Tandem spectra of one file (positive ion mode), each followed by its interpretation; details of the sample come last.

{"title": "F1", "pepmass": 229.1428, "charge": "1+", "peakList": [[129.071, 39, "C10H9+"], [142.063, 7], [147.081, 44, "C10H11O+"], [193.122, 11, "C12H17O2+"], [211.132, 100, "C12H19O3+"]]}
Ion formula C12H21O4+; adduct and structure open. Retention time: 5.8 min.

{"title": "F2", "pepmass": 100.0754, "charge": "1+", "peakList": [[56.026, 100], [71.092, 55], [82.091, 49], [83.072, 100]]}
Ion formula C5H10NO+; adduct and structure open. Retention time: 8.5 min.

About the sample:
Sample origin: Homo sapiens
Mass spectrometer: LTQ Orbitrap Velos (Thermo Scientific)
Study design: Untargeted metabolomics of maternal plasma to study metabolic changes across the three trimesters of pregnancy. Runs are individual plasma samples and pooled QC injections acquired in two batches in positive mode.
Material: maternal plasma
Study: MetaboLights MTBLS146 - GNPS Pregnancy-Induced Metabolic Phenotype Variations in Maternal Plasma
